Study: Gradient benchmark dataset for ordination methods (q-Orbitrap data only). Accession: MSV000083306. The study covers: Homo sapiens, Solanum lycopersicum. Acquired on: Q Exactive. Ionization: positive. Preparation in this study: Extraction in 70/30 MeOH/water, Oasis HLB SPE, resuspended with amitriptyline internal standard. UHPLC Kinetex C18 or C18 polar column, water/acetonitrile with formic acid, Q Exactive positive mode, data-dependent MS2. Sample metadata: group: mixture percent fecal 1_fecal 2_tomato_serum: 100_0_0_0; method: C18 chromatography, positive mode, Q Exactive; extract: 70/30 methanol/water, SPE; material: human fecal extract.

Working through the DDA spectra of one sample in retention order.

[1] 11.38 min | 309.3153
71.049	219 C4H7O+
81.070	761 C6H9+
83.086	429 C6H11+
85.065	115 C5H9O+
95.086	999 C7H11+
97.101	442 C7H13+
109.101	499 C8H13+
111.117	162 C8H15+
123.117	222
309.315	301 precursor
The ion is C21H41O+.
Ranked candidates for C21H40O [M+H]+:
  9% henicos-6-en-2-one, CCCCCCCCCCCCCCC=CCCCC(C)=O
  4% henicos-6-en-11-one, CCCCCC=CCCCC(=O)CCCCCCCCCC
  87% other

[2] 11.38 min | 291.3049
79.054	58 C6H7+
81.070	764 C6H9+
83.086	168 C6H11+
95.086	999 C7H11+
97.101	148 C7H13+
109.101	430 C8H13+
111.117	78 C8H15+
123.117	155
137.132	48 C10H17+
291.304	135 precursor
The ion is C21H39+.

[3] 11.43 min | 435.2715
79.054	14 C6H7+
81.070	115 C6H9+
83.086	26 C6H11+
95.085	109 C7H11+
109.101	49 C8H13+
121.101	22
123.117	16
135.117	19
375.250	256 C21H36NaO4+ (loss of C2H4O2)
435.271	999 precursor
Ion C23H40NaO6+, likely [M+Na]+ of C23H40O6; structure open.
Ranked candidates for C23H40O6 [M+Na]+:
  12% 2,4-diacetyloxyheptadec-16-enyl acetate, C=CCCCCCCCCCCCC(CC(COC(C)=O)OC(C)=O)OC(C)=O
  88% other

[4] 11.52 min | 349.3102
79.054	208 C6H7+
81.070	999 C6H9+
83.086	235 C6H11+
93.070	256 C7H9+
95.085	878 C7H11+
97.101	157 C7H13+
109.101	456 C8H13+
121.101	257
123.117	163
135.117	194
The ion is C23H41O2+.

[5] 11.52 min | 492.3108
81.070	886 C6H9+
93.070	395 C7H9+
107.085	318 C8H11+
135.117	256
136.039	626 C7H6NO2+
147.117	232 C11H15+
161.132	246 C12H17+
236.091	284 C12H14NO4+
339.268	233 C24H35O+
492.310	999 precursor
Ion C31H42NO4+, likely [M+H-2H2O]+ of C31H45NO6; structure open. Class: Steroids and steroid derivatives.
Ranked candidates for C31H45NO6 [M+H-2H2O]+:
  12% CC(CCC(=O)Nc1ccc(O)c(C(=O)O)c1)C1CCC2C3CCC4CC(O)CCC4(C)C3CC(O)C12C (in silico)
  5% CC(CCC(=O)Nc1ccc(O)c(C(=O)O)c1)C1CCC2C3C(O)CC4CC(O)CCC4(C)C3CCC12C
  83% other

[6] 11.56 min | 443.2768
81.034	76 C5H5O+
81.070	135 C6H9+
83.010	67 C2H4NaO2+
93.070	69 C7H9+
95.049	73 C6H7O+
95.086	140 C7H11+
109.101	67 C8H13+
121.101	85
383.256	163 C23H36NaO3+ (loss of C2H4O2)
443.277	999 precursor
Ion C25H40NaO5+, likely [M+Na]+ of C25H40O5; structure open.

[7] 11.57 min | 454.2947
81.070	169 C6H9+
95.085	96 C7H11+
200.070	152 C12H10NO2+
202.086	169 C12H12NO2+
204.065	94 C11H10NO3+
220.060	252 C11H10NO4+
228.066	370 C13H10NO3+
246.076	372 C13H12NO4+
436.284	417 C28H38NO3+ (loss of H2O)
454.295	999 precursor
The ion is C28H40NO4+. Class: Prenol lipids.

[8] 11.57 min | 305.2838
79.054	237 C6H7+
81.034	743 C5H5O+
81.070	513 C6H9+
91.054	278 C7H7+
93.070	312 C7H9+
95.085	553 C7H11+
109.101	257 C8H13+
119.085	258 C9H11+
121.101	266
305.284	999 precursor
The ion is C21H37O+.

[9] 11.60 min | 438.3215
79.054	228 C6H7+
81.034	999 C5H5O+
81.070	382 C6H9+
85.028	229 C4H5O2+
93.070	261 C7H9+
95.049	507 C6H7O+
95.085	350 C7H11+
121.101	329
219.210	200 C16H27+
301.252	267 C21H33O+
The ion is C25H44NO5+.

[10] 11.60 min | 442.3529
79.054	382 C6H7+
81.070	957 C6H9+
83.086	248 C6H11+
93.070	558 C7H9+
95.086	999 C7H11+
107.085	380 C8H11+
109.101	500 C8H13+
121.101	690
135.117	480
305.284	364 C21H37O+
The ion is C25H48NO5+.

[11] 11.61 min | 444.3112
81.070	815 C6H9+
83.086	419 C6H11+
93.070	251 C7H9+
95.085	761 C7H11+
97.101	248 C7H13+
109.101	445 C8H13+
121.101	236
136.039	999 C7H6NO2+
152.034	308 C7H6NO3+
154.050	592 C7H8NO3+
Ion C27H42NO4+, likely [M+H]+ of C27H41NO4; structure open. Class: Benzene and substituted derivatives.

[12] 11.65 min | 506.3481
81.070	114 C6H9+
83.086	82 C6H11+
89.060	76
95.086	78 C7H11+
97.101	99 C7H13+
108.044	58 C6H6NO+
136.039	366 C7H6NO2+
152.034	116 C7H6NO3+
154.050	176 C7H8NO3+
418.295	999 C25H40NO4+ (loss of C4H8O2)
Tentative composition C29H48NO6+.

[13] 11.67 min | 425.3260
79.054	409 C6H7+
81.070	999 C6H9+
91.054	320 C7H7+
93.070	550 C7H9+
95.085	971 C7H11+
107.085	348 C8H11+
109.101	434 C8H13+
121.101	573
133.101	314
135.117	469
Tentative composition C25H45O5+. This ion alone may not settle the call.

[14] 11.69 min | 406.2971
71.086	59 C5H11+
81.070	50 C6H9+
85.101	49 C6H13+
95.085	87 C7H11+
108.044	125 C6H6NO+
110.060	69 C6H8NO+
136.039	547 C7H6NO2+
154.050	70 C7H8NO3+
388.285	65 C24H38NO3+ (loss of H2O)
406.295	999 precursor
Ion C24H40NO4+, likely [M+H]+ of C24H39NO4; structure open. Class: Benzene and substituted derivatives.
Ranked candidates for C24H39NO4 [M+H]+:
  22% CCCCCCCCCCCCCCCCC(=O)Nc1ccc(O)c(C(=O)O)c1 (in silico)
  78% other

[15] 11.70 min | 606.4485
86.096	340 C5H12N+
104.107	846 C5H14NO+
125.000	177 C2H6O4P+
184.073	999 C5H15NO4P+
588.438	90 C32H63NO6P+ (loss of H2O)
606.449	310 precursor
LPC 24:1, C32H64NO7P, [M+H]+; lysophosphatidylcholine by its class-specific fragments. The chain is known only by its carbons and double bonds.

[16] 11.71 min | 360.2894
80.050	112 C5H6N+
81.070	85 C6H9+
94.065	74 C6H8N+
95.086	76 C7H11+
110.060	94 C6H8NO+
126.055	44 C6H8NO2+
138.055	999 C7H8NO2+
152.071	40 C8H10NO2+
178.086	53 C10H12NO2+
360.290	794 precursor
The ion is C23H38NO2+.

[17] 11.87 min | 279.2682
79.054	284 C6H7+
81.070	999 C6H9+
83.086	239 C6H11+
93.070	352 C7H9+
95.085	876 C7H11+
107.085	270 C8H11+
109.101	439 C8H13+
121.101	329
135.117	263
279.268	671 precursor
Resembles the [M+H]+ spectrum of FA 20:3 (m/z 307.2632); the precursor differs by -CO. Likely C19H34O, observed as [M+H]+. Treat the relationship as a lead only.

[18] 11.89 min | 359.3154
71.086	745 C5H11+
81.070	531 C6H9+
83.086	253 C6H11+
85.101	558 C6H13+
95.085	746 C7H11+
97.101	348 C7H13+
109.101	423 C8H13+
123.117	208
267.270	147
341.305	999 C21H41O3+ (loss of H2O)
Ion C21H43O4+, likely [M+H]+ of C21H42O4; structure open. Class: Glycerolipids.

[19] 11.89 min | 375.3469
71.086	169 C5H11+
75.044	999 C3H7O2+
81.070	181 C6H9+
83.086	416 C6H11+
85.101	87 C6H13+
95.085	127 C7H11+
97.101	516 C7H13+
109.101	112 C8H13+
111.117	245 C8H15+
135.117	90
Ion C22H47O4+, likely [M+H]+ of C22H46O4; structure open.
Ranked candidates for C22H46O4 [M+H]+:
  14% 1-o-(2r-hydroxy-nonadecyl)-glycerol, CCCCCCCCCCCCCCCCCC(O)COCC(O)CO
  86% other

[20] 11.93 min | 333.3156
79.054	306 C6H7+
81.034	999 C5H5O+
81.070	645 C6H9+
91.054	329 C7H7+
93.070	362 C7H9+
95.086	697 C7H11+
109.101	393 C8H13+
119.085	276 C9H11+
121.101	319
333.316	896 precursor
The ion is C23H41O+.

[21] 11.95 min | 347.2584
81.070	802 C6H9+
91.054	475 C7H7+
95.085	659 C7H11+
121.101	544
123.044	999 C7H7O2+
131.086	437 C10H11+
145.101	407 C11H13+
269.227	561 C20H29+ (loss of C2H6O3)
315.232	664 C21H31O2+ (loss of CH4O)
347.258	849 precursor
The ion is C22H35O3+.

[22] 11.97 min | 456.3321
79.054	334 C6H7+
81.070	999 C6H9+
91.054	266 C7H7+
93.070	531 C7H9+
95.085	727 C7H11+
107.085	399 C8H11+
109.101	300 C8H13+
121.101	508
135.117	344
259.242	375 C19H31+
The ion is C25H46NO6+.

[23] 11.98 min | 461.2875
81.070	88 C6H9+
93.070	58 C7H9+
95.085	78 C7H11+
164.083	75 C10H12O2+•
165.091	635 C10H13O2+
166.095	65
401.266	225 C23H38NaO4+ (loss of C2H4O2)
415.353	45
443.349	51
461.288	999 precursor
Ion C25H42NaO6+, likely [M+Na]+ of C25H42O6; structure open. This ion alone may not settle the call.

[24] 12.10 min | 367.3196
79.054	511 C6H7+
81.070	933 C6H9+
83.086	376 C6H11+
93.070	788 C7H9+
95.086	999 C7H11+
97.101	313 C7H13+
107.085	523 C8H11+
109.101	428 C8H13+
121.101	722
135.117	486
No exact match. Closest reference: Avocadene 1-acetate, C=CCCCCCCCCCCCC(O)CC(O)COC(C)=O ([M+H-H2O]+ 311.2581), shifted by +56.0626 (+C4H8). That gives C23H43O3+. The scaffold is a hypothesis.

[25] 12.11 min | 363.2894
79.054	595 C6H7+
81.034	896
81.070	938 C6H9+
91.054	564 C7H7+
93.070	517 C7H9+
95.085	999 C7H11+
105.070	439 C8H9+
109.101	458 C8H13+
121.101	582
303.268	748
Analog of 5-(1,2,4a,5-tetramethyl-7-oxo-3,4,8,8a-tetrahydro-2H-naphthalen-1-yl)-3-methylpentanoic acid (CC1=CC(=O)CC2C1(C)CCC(C)C2(C)CCC(C)CC(=O)O); mass difference +42.0470, +C3H6. Likely C23H38O3, observed as [M+H]+. The link is tentative.

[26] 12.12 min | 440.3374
79.054	323 C6H7+
81.034	999 C5H5O+
81.070	559 C6H9+
83.086	386 C6H11+
91.054	335 C7H7+
93.070	377 C7H9+
95.086	609 C7H11+
121.101	485
285.258	398
303.268	920 C21H35O+
The ion is C25H46NO5+. Class: Fatty Acyls.

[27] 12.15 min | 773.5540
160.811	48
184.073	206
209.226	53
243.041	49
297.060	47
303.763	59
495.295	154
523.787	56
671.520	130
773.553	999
No annotation.

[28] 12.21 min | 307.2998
79.054	590 C6H7+
81.070	993 C6H9+
83.086	409 C6H11+
93.070	699 C7H9+
95.085	952 C7H11+
107.085	426 C8H11+
109.101	401 C8H13+
121.101	987
135.117	716
307.299	999 precursor
The ion is C21H39O+.

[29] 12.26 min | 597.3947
81.070	218 C6H9+
95.085	219 C7H11+
105.070	220 C8H9+
107.086	377 C8H11+
109.101	323 C8H13+
119.086	521 C9H11+
133.101	272
145.101	230 C11H13+
147.117	999 C11H15+
173.132	292 C13H17+
The ion is C40H53O4+. Class: Prenol lipids.

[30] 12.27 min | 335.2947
79.054	311 C6H7+
81.034	601 C5H5O+
81.070	999 C6H9+
91.054	292 C7H7+
93.070	468 C7H9+
95.049	316 C6H7O+
95.086	800 C7H11+
109.101	343 C8H13+
121.101	312
335.293	575 precursor
The ion is C22H39O2+. Class: Fatty Acyls.
